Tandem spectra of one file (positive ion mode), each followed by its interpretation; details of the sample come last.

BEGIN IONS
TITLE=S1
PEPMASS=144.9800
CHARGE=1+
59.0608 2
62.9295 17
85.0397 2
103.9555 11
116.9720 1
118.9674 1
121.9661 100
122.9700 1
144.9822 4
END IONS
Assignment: Unassigned. Elutes at 1222 s.

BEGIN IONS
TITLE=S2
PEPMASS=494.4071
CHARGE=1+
57.0704 12 C4H9+
71.0859 14 C5H11+
73.0287 50 C3H5O2+
85.1013 8 C6H13+
89.0597 100
133.0861 56
177.1123 6
196.0716 6
239.1498 27 C10H23O6+
449.3812 14
476.1150 7
END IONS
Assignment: C26H56NO7+; most likely C26H52O7 as [M+NH4]+. No structure assigned. Class: Carboxylic acids and derivatives. Estimated probability 0.91. Elutes at 1096 s.
Ranked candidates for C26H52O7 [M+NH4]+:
- CCCCCCCCCCCCCCCOCCOCCOCCOCCOCCOC=O (in silico) (9%)
- CCCCCCCCCCCCCCCC(=O)OCCOCCOCCOCCOCCO (5%)
- other (86%)

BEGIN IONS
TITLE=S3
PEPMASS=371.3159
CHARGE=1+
55.0548 7 C4H7+
57.0704 22 C4H9+ (piece *CCCC)
71.0859 30 C5H11+
76.9890 1
83.0493 6 C5H7O+
90.9764 2
101.0598 58 C5H9O2+
111.0441 69 C6H7O2+
112.0478 2
129.0547 100 C6H9O3+
130.0580 2
147.0652 100 C6H11O4+
148.0693 5
184.8892 2
END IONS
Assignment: C22H42O4, seen as [M+H]+. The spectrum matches Di(2-ethylhexyl) adipate, CCCCC(CC)COC(=O)CCCCC(=O)OCC(CC)CCCC (MSI level 2). Class: Lipids and lipid-like molecules / Fatty Acyls. Elutes at 1151 s.

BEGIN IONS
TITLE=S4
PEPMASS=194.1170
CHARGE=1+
58.0656 18 C3H8N+
59.0605 1
89.0597 8
107.0488 1
135.0441 52 C8H7O2+ loss of C3H9N
135.0910 4
135.1165 5 C10H15+ loss of CHNO2
136.0480 1
136.0870 2
152.0809 1
152.1180 2
152.1431 1
194.1172 100 C11H16NO2+ precursor
END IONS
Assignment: The ion is C11H16NO2+. Estimated probability 1.00. Elutes at 1285 s.
Ranked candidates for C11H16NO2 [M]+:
- (4-carboxyphenyl)methyl-trimethylazanium, C[N+](C)(C)Cc1ccc(C(=O)O)cc1 (41%)
- other (59%)

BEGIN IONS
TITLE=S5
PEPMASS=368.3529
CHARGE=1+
56.0862 6
64.9779 6
70.0654 26 C4H8N+
90.9767 27
96.9218 14
136.0026 6
158.9641 7
160.8464 5
160.9956 5
162.9972 9
230.2369 6
282.3148 100 C19H40N+ loss of C4H6O2
283.3196 8
326.3419 28 C21H44NO+ loss of C2H2O
368.3512 22 C23H46NO2+ precursor
END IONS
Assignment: The ion is C23H46NO2+. Estimated probability 0.99. Elutes at 1245 s.

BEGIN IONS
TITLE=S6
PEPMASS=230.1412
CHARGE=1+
84.8661 2
90.9767 6
107.0600 3 C6H7N2+
121.9727 6
124.0872 3 C6H10N3+
148.0872 14 C8H10N3+ loss of C4H6N2
149.0711 4
156.8973 3
162.9981 4
165.9635 3
184.8898 5
189.1137 21 C10H13N4+ loss of C2H3N
190.0979 3
204.2621 3
213.1129 5 C12H13N4+ loss of NH3
230.1404 100 C12H16N5+ precursor
END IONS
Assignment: The ion is C12H16N5+. Estimated probability 0.94. Elutes at 1069 s.

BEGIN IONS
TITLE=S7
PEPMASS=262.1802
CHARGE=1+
57.0704 10 C4H9+
58.0656 23 C3H8N+
59.0609 3
79.9335 3
80.9482 3
90.9768 11
147.1296 3
189.0903 3 C12H13O2+ loss of C4H11N
262.1801 100 C16H24NO2+ precursor
END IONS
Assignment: The ion is C16H24NO2+. Estimated probability 0.99. Elutes at 1183 s.

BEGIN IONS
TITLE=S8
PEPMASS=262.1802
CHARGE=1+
57.0706 4 C4H9+
58.0660 20 C3H8N+
80.9483 4
90.9770 13
189.0913 7 C12H13O2+ loss of C4H11N
262.1804 100 C16H24NO2+ precursor
END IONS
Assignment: The ion is C16H24NO2+. Estimated probability 0.99. Elutes at 1124 s.

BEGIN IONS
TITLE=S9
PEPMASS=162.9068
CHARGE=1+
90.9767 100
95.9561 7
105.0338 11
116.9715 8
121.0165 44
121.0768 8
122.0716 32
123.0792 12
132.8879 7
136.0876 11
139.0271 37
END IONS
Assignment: No confident match or formula. Elutes at 1213 s.

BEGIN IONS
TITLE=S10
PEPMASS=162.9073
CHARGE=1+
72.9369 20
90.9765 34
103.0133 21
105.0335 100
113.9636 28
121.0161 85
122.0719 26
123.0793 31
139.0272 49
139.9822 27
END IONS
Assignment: Unknown. Elutes at 1062 s.

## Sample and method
Acquired on: Q-Exactive plus
Study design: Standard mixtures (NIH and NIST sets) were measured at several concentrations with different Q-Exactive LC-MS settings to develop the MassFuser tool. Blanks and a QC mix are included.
Sample: material: NIH standard mixture; run type: standard; dose: concentration level 2; method: MS1 resolution 17K, TOP8
Title: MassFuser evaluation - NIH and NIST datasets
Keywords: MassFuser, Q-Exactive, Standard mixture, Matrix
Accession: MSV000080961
